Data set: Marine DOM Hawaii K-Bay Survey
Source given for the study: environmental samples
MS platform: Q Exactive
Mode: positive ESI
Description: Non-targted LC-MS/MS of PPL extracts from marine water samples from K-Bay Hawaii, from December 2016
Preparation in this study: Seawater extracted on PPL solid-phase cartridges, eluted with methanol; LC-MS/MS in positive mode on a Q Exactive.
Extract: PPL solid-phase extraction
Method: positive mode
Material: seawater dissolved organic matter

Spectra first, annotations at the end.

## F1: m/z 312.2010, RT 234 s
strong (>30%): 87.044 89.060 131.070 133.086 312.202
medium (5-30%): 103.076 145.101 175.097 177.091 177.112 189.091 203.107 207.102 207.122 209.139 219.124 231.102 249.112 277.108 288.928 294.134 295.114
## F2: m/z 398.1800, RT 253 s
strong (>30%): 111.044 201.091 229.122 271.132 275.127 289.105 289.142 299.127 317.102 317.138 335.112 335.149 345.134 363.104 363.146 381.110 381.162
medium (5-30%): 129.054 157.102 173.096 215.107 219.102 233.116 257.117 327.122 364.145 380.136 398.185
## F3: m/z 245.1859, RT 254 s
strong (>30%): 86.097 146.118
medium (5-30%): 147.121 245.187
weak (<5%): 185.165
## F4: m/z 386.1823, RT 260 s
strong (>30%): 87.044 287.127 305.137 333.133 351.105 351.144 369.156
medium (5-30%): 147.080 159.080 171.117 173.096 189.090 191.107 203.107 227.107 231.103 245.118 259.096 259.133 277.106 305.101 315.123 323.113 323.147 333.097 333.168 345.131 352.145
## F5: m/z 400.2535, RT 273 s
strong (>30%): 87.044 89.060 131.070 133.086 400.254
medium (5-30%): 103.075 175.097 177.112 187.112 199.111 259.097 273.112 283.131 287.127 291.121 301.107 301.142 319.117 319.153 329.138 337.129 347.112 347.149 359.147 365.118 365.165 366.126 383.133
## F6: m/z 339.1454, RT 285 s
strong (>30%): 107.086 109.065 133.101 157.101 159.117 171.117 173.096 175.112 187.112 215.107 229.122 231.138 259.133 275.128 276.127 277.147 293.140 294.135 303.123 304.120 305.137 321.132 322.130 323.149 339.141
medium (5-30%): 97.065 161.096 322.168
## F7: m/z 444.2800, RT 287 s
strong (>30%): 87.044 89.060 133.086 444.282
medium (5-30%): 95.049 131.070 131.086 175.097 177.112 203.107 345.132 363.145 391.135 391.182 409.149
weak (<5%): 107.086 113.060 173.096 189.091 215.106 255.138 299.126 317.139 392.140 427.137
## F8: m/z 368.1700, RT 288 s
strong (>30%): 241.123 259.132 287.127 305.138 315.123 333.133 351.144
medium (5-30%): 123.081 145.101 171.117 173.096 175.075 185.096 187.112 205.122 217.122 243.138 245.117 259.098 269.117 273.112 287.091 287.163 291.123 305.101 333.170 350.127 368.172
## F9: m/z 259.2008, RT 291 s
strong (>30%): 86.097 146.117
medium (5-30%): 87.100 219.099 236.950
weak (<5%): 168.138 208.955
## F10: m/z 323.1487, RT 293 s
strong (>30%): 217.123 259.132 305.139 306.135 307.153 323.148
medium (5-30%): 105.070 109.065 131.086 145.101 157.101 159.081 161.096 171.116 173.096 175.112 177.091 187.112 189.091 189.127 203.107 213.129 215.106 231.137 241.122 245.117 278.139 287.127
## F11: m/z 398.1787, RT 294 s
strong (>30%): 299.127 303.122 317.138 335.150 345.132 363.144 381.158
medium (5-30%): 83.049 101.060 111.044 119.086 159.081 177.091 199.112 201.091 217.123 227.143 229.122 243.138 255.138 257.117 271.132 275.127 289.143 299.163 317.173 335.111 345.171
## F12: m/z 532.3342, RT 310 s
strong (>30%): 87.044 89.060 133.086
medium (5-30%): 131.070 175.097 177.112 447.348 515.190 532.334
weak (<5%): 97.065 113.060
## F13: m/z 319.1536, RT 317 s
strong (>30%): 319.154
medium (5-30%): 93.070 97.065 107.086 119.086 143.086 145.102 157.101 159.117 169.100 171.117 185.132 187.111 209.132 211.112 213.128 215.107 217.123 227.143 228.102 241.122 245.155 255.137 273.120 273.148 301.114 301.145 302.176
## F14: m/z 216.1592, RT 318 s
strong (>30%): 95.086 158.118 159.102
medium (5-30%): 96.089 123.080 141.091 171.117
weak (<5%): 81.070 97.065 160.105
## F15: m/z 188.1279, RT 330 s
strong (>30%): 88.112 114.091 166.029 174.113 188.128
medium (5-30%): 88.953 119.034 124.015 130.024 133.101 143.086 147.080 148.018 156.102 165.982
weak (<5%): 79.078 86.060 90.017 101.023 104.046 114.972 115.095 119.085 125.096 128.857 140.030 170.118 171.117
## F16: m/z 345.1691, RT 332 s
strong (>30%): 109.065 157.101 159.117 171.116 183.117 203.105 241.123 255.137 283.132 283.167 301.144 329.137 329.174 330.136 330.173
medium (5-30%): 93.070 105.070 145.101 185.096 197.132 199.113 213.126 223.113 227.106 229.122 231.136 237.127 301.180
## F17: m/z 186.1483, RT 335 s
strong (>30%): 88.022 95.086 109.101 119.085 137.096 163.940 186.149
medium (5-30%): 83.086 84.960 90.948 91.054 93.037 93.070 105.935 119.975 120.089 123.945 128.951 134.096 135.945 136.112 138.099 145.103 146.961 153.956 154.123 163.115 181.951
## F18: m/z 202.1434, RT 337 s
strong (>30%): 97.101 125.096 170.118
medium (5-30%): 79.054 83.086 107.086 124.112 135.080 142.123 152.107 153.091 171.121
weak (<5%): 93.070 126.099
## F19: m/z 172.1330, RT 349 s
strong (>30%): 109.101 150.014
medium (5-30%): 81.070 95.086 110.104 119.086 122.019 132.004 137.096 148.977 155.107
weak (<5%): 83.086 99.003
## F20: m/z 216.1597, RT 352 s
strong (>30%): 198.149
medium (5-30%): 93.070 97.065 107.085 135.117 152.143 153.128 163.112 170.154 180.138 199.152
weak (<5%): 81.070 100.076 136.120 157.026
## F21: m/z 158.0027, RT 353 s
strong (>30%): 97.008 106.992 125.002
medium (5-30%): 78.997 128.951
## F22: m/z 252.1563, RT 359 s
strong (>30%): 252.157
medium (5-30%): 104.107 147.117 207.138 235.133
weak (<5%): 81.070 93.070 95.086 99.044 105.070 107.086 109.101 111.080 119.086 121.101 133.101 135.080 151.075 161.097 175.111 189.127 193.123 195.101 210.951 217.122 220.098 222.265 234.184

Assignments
F1 (312.2010): Ion C13H30NO7+, likely [M+NH4]+ of C13H26O7; structure open. (p = 0.98).
Candidates for C13H26O7 [M+NH4]+, with the chance of each: COCCOCCOCCOCCOCCC(=O)OC 0.10 | not listed 0.90
Peak assignments: m/z 87.044 C4H7O2+ | m/z 89.060 C4H9O2+ | m/z 103.076 C5H11O2+ | m/z 131.070 C6H11O3+ | m/z 133.086 C6H13O3+ | m/z 145.101 C11H13+ | m/z 177.112 C8H17O4+ | m/z 207.122 C9H19O5+ | m/z 209.139 C9H21O5+ | m/z 219.124 C10H19O5+ | m/z 312.202 C13H30NO7+ precursor
F2 (398.1800): Ion C19H28NO8+, likely [M+NH4]+ of C19H24O8; structure open.
Peak assignments: m/z 111.044 C6H7O2+ | m/z 129.054 C6H9O3+ | m/z 157.102 C12H13+ | m/z 173.096 C12H13O+ | m/z 201.091 C13H13O2+ | m/z 215.107 C14H15O2+ | m/z 219.102 C13H15O3+ | m/z 229.122 C15H17O2+ | m/z 233.116 C14H17O3+ | m/z 257.117 C16H17O3+ | m/z 271.132 C17H19O3+ | m/z 275.127 C16H19O4+ | m/z 289.142 C17H21O4+ | m/z 299.127 C18H19O4+ | m/z 317.102 C17H17O6+ | m/z 317.138 C18H21O5+ | m/z 327.122 C19H19O5+ | m/z 335.112 C17H19O7+ | m/z 335.149 C18H23O6+ | m/z 345.134 C19H21O6+ | m/z 363.146 C19H23O7+ | m/z 398.185 C19H28NO8+ precursor
F3 (245.1859): Ion C12H25N2O3+, likely [M+H]+ of C12H24N2O3; structure open. Likely class: Carboxylic acids and derivatives. (p = 0.97).
Candidates for C12H24N2O3 [M+H]+, with the chance of each: COC(=O)C(CC(C)C)NC(=O)C(N)C(C)C 0.12 | not listed 0.88
Peak assignments: m/z 86.097 C5H12N+ | m/z 146.118 C7H16NO2+ | m/z 185.165 C10H21N2O+ | m/z 245.187 C12H25N2O3+ precursor
F4 (386.1823): Ion C18H28NO8+, likely [M+NH4]+ of C18H24O8; structure open.
Peak assignments: m/z 87.044 C4H7O2+ | m/z 147.080 C10H11O+ | m/z 159.080 C11H11O+ | m/z 171.117 C13H15+ | m/z 173.096 C12H13O+ | m/z 189.090 C12H13O2+ | m/z 191.107 C12H15O2+ | m/z 203.107 C13H15O2+ | m/z 227.107 C15H15O2+ | m/z 245.118 C15H17O3+ | m/z 259.096 C15H15O4+ | m/z 259.133 C16H19O3+ | m/z 277.106 C15H17O5+ | m/z 287.127 C17H19O4+ | m/z 305.101 C16H17O6+ | m/z 305.137 C17H21O5+ | m/z 315.123 C18H19O5+ | m/z 323.113 C16H19O7+ | m/z 323.147 C17H23O6+ | m/z 333.133 C18H21O6+ | m/z 351.144 C18H23O7+ | m/z 369.156 C18H25O8+
F5 (400.2535): Ion C17H38NO9+, likely [M+NH4]+ of C17H34O9; structure open.
Peak assignments: m/z 87.044 C4H7O2+ | m/z 89.060 C4H9O2+ | m/z 103.075 C5H11O2+ | m/z 131.070 C6H11O3+ | m/z 133.086 C6H13O3+ | m/z 175.097 C8H15O4+ | m/z 177.112 C8H17O4+ | m/z 187.112 C13H15O+ | m/z 199.111 C14H15O+ | m/z 400.254 C17H38NO9+ precursor
F6 (339.1454): Ion C17H23O7+, likely [M+H]+ of C17H22O7; structure open. (p = 0.91).
Peak assignments: m/z 97.065 C6H9O+ | m/z 107.086 C8H11+ | m/z 109.065 C7H9O+ | m/z 133.101 C10H13+ | m/z 157.101 C12H13+ | m/z 159.117 C12H15+ | m/z 161.096 C11H13O+ | m/z 171.117 C13H15+ | m/z 173.096 C12H13O+ | m/z 175.112 C12H15O+ | m/z 187.112 C13H15O+ | m/z 215.107 C14H15O2+ | m/z 229.122 C15H17O2+ | m/z 231.138 C15H19O2+ | m/z 259.133 C16H19O3+ | m/z 275.128 C16H19O4+ | m/z 293.140 C16H21O5+ | m/z 303.123 C17H19O5+ | m/z 321.132 C17H21O6+ | m/z 339.141 C17H23O7+ precursor
F7 (444.2800): Ion C19H42NO10+, likely [M+NH4]+ of C19H38O10; structure open.
Peak assignments: m/z 87.044 C4H7O2+ | m/z 89.060 C4H9O2+ | m/z 95.049 C6H7O+ | m/z 107.086 C8H11+ | m/z 113.060 C6H9O2+ | m/z 131.070 C6H11O3+ | m/z 131.086 C10H11+ | m/z 133.086 C6H13O3+ | m/z 173.096 C12H13O+ | m/z 175.097 C8H15O4+ | m/z 177.112 C8H17O4+ | m/z 189.091 C12H13O2+ | m/z 203.107 C13H15O2+ | m/z 215.106 C14H15O2+ | m/z 444.282 C19H42NO10+ precursor
F8 (368.1700): Ion C18H26NO7+, likely [M+NH4]+ of C18H22O7; structure open. (p = 0.96).
Peak assignments: m/z 123.081 C8H11O+ | m/z 145.101 C11H13+ | m/z 171.117 C13H15+ | m/z 173.096 C12H13O+ | m/z 175.075 C11H11O2+ | m/z 185.096 C13H13O+ | m/z 187.112 C13H15O+ | m/z 205.122 C13H17O2+ | m/z 217.122 C14H17O2+ | m/z 241.123 C16H17O2+ | m/z 243.138 C16H19O2+ | m/z 245.117 C15H17O3+ | m/z 259.098 C15H15O4+ | m/z 259.132 C16H19O3+ | m/z 269.117 C17H17O3+ | m/z 273.112 C16H17O4+ | m/z 287.091 C16H15O5+ | m/z 287.127 C17H19O4+ | m/z 291.123 C16H19O5+ | m/z 305.101 C16H17O6+ | m/z 305.138 C17H21O5+ | m/z 315.123 C18H19O5+ | m/z 333.133 C18H21O6+ | m/z 351.144 C18H23O7+ | m/z 368.172 C18H26NO7+ precursor
F9 (259.2008): Ion C13H27N2O3+, likely [M+H]+ of C13H26N2O3; structure open. Likely class: Carboxylic acids and derivatives. (p = 0.96).
Peak assignments: m/z 86.097 C5H12N+ | m/z 146.117 C7H16NO2+ | m/z 168.138 C10H18NO+
F10 (323.1487): Ion C17H23O6+, likely [M+H]+ of C17H22O6; structure open.
Peak assignments: m/z 105.070 C8H9+ | m/z 109.065 C7H9O+ | m/z 131.086 C10H11+ | m/z 145.101 C11H13+ | m/z 157.101 C12H13+ | m/z 159.081 C11H11O+ | m/z 161.096 C11H13O+ | m/z 171.116 C13H15+ | m/z 173.096 C12H13O+ | m/z 175.112 C12H15O+ | m/z 177.091 C11H13O2+ | m/z 187.112 C13H15O+ | m/z 189.091 C12H13O2+ | m/z 189.127 C13H17O+ | m/z 203.107 C13H15O2+ | m/z 213.129 C15H17O+ | m/z 215.106 C14H15O2+ | m/z 217.123 C14H17O2+ | m/z 231.137 C15H19O2+ | m/z 241.122 C16H17O2+ | m/z 245.117 C15H17O3+ | m/z 259.132 C16H19O3+ | m/z 287.127 C17H19O4+ | m/z 305.139 C17H21O5+ | m/z 323.148 C17H23O6+ precursor
F11 (398.1787): Ion C19H28NO8+, likely [M+NH4]+ of C19H24O8; structure open. (p = 0.94).
Peak assignments: m/z 83.049 C5H7O+ | m/z 101.060 C5H9O2+ | m/z 111.044 C6H7O2+ | m/z 119.086 C9H11+ | m/z 159.081 C11H11O+ | m/z 177.091 C11H13O2+ | m/z 199.112 C14H15O+ | m/z 201.091 C13H13O2+ | m/z 217.123 C14H17O2+ | m/z 227.143 C16H19O+ | m/z 229.122 C15H17O2+ | m/z 243.138 C16H19O2+ | m/z 255.138 C17H19O2+ | m/z 257.117 C16H17O3+ | m/z 271.132 C17H19O3+ | m/z 275.127 C16H19O4+ | m/z 289.143 C17H21O4+ | m/z 299.127 C18H19O4+ | m/z 303.122 C17H19O5+ | m/z 317.138 C18H21O5+ | m/z 335.111 C17H19O7+ | m/z 335.150 C18H23O6+ | m/z 345.132 C19H21O6+ | m/z 363.144 C19H23O7+
F12 (532.3342): Ion C23H50NO12+, likely [M+NH4]+ of C23H46O12; structure open. (p = 0.95).
Candidates for C23H46O12 [M+NH4]+, with the chance of each: CCOC(=O)CCOCCOCCOCCOCCOCCOCCOCCOCCOCCO 0.12 | OCCOCCOCCOCCOCCOCCOCCOCCOCCOCCOCC1CO1 0.09 | COCCOCCOCCOCCOCCOCCOCCOCCOCCOCCC(=O)OC 0.04 | not listed 0.75
Peak assignments: m/z 87.044 C4H7O2+ | m/z 89.060 C4H9O2+ | m/z 97.065 C6H9O+ | m/z 113.060 C6H9O2+ | m/z 131.070 C6H11O3+ | m/z 133.086 C6H13O3+ | m/z 175.097 C8H15O4+ | m/z 177.112 C8H17O4+ | m/z 532.334 C23H50NO12+ precursor
F13 (319.1536): The ion is C18H23O5+.
Peak assignments: m/z 93.070 C7H9+ | m/z 97.065 C6H9O+ | m/z 107.086 C8H11+ | m/z 119.086 C9H11+ | m/z 143.086 C11H11+ | m/z 145.102 C11H13+ | m/z 157.101 C12H13+ | m/z 159.117 C12H15+ | m/z 171.117 C13H15+ | m/z 185.132 C14H17+ | m/z 187.111 C13H15O+ | m/z 209.132 C16H17+ | m/z 211.112 C15H15O+ | m/z 213.128 C15H17O+ | m/z 215.107 C14H15O2+ | m/z 217.123 C14H17O2+ | m/z 227.143 C16H19O+ | m/z 241.122 C16H17O2+ | m/z 245.155 C16H21O2+ | m/z 255.137 C17H19O2+ | m/z 273.148 C17H21O3+ | m/z 301.145 C18H21O4+ | m/z 319.154 C18H23O5+ precursor
F14 (216.1592): The ion is C11H22NO3+. (p = 0.99).
Peak assignments: m/z 81.070 C6H9+ | m/z 95.086 C7H11+ | m/z 97.065 C6H9O+ | m/z 123.080 C8H11O+ | m/z 141.091 C8H13O2+ | m/z 158.118 C8H16NO2+ | m/z 159.102 C8H15O3+
F15 (188.1279): Ion C9H18NO3+, likely [M+H]+ of C9H17NO3; structure open. (p = 0.97).
Peak assignments: m/z 86.060 C4H8NO+ | m/z 88.112 C5H14N+ | m/z 101.023 C4H5O3+ | m/z 114.091 C6H12NO+ | m/z 125.096 C8H13O+ | m/z 156.102 C8H14NO2+ | m/z 170.118 C9H16NO2+ | m/z 174.113 C8H16NO3+ | m/z 188.128 C9H18NO3+ precursor
F16 (345.1691): The ion is C20H25O5+. (p = 0.99).
Peak assignments: m/z 93.070 C7H9+ | m/z 105.070 C8H9+ | m/z 109.065 C7H9O+ | m/z 145.101 C11H13+ | m/z 157.101 C12H13+ | m/z 159.117 C12H15+ | m/z 171.116 C13H15+ | m/z 183.117 C14H15+ | m/z 185.096 C13H13O+ | m/z 197.132 C15H17+ | m/z 199.113 C14H15O+ | m/z 203.105 C13H15O2+ | m/z 213.126 C15H17O+ | m/z 227.106 C15H15O2+ | m/z 229.122 C15H17O2+ | m/z 231.136 C15H19O2+ | m/z 237.127 C17H17O+ | m/z 241.123 C16H17O2+ | m/z 255.137 C17H19O2+ | m/z 283.132 C18H19O3+ | m/z 301.144 C18H21O4+ | m/z 301.180 C19H25O3+ | m/z 329.137 C19H21O5+
F17 (186.1483): Ion C10H20NO2+, likely [M+H]+ of C10H19NO2; structure open. (p = 0.93).
Candidates for C10H19NO2 [M+H]+, with the chance of each: methyl 2-[1-(aminomethyl)cyclohexyl]acetate, COC(=O)CC1(CN)CCCCC1 0.47 | not listed 0.53
Peak assignments: m/z 83.086 C6H11+ | m/z 91.054 C7H7+ | m/z 93.070 C7H9+ | m/z 95.086 C7H11+ | m/z 109.101 C8H13+ | m/z 119.085 C9H11+ | m/z 134.096 C9H12N+ | m/z 136.112 C9H14N+ | m/z 137.096 C9H13O+ | m/z 154.123 C9H16NO+ | m/z 186.149 C10H20NO2+ precursor
F18 (202.1434): Ion C10H20NO3+, likely [M+H]+ of C10H19NO3; structure open. Likely class: Fatty Acyls. (p = 0.99).
Candidates for C10H19NO3 [M+H]+, with the chance of each: methyl 9-amino-9-oxononanoate, COC(=O)CCCCCCCC(N)=O 0.42 | 10-amino-10-oxodecanoic acid, NC(=O)CCCCCCCCC(=O)O 0.03 | 8-amino-3,6-dimethyl-8-oxooctanoic acid, CC(CCC(C)CC(=O)O)CC(N)=O 0.03 | not listed 0.52
Peak assignments: m/z 79.054 C6H7+ | m/z 83.086 C6H11+ | m/z 93.070 C7H9+ | m/z 97.101 C7H13+ | m/z 107.086 C8H11+ | m/z 124.112 C8H14N+ | m/z 125.096 C8H13O+ | m/z 135.080 C9H11O+ | m/z 142.123 C8H16NO+ | m/z 152.107 C9H14NO+ | m/z 153.091 C9H13O2+ | m/z 170.118 C9H16NO2+
F19 (172.1330): Ion C9H18NO2+, likely [M+NH4]+ of C9H14O2; structure open. (p = 0.95).
Peak assignments: m/z 81.070 C6H9+ | m/z 83.086 C6H11+ | m/z 95.086 C7H11+ | m/z 109.101 C8H13+ | m/z 119.086 C9H11+ | m/z 137.096 C9H13O+ | m/z 155.107 C9H15O2+
F20 (216.1597): Ion C11H22NO3+, likely [M+H]+ of C11H21NO3; structure open.
Candidates for C11H21NO3 [M+H]+, with the chance of each: 11-amino-11-oxoundecanoic acid, NC(=O)CCCCCCCCCC(=O)O (in silico) 0.19 | 11-amino-2-oxoundecanoic acid, NCCCCCCCCCC(=O)C(=O)O 0.03 | not listed 0.78
Peak assignments: m/z 81.070 C6H9+ | m/z 93.070 C7H9+ | m/z 97.065 C6H9O+ | m/z 100.076 C5H10NO+ | m/z 107.085 C8H11+ | m/z 135.117 C10H15+ | m/z 152.143 C10H18N+ | m/z 153.128 C10H17O+ | m/z 163.112 C11H15O+ | m/z 170.154 C10H20NO+ | m/z 180.138 C11H18NO+ | m/z 198.149 C11H20NO2+
F21 (158.0027): Not annotated.
F22 (252.1563): The ion is C12H23NNaO3+. Another ion of the same compound would help confirm this. (p = 0.91).
Peak assignments: m/z 81.070 C6H9+ | m/z 93.070 C7H9+ | m/z 95.086 C7H11+ | m/z 99.044 C5H7O2+ | m/z 104.107 C5H14NO+ | m/z 105.070 C8H9+ | m/z 107.086 C8H11+ | m/z 109.101 C8H13+ | m/z 111.080 C7H11O+ | m/z 119.086 C9H11+ | m/z 121.101 C9H13+ | m/z 133.101 C10H13+ | m/z 135.080 C9H11O+ | m/z 147.117 C11H15+ | m/z 151.075 C9H11O2+ | m/z 161.097 C11H13O+ | m/z 175.111 C12H15O+ | m/z 193.123 C12H17O2+ | m/z 252.157 C12H23NNaO3+ precursor
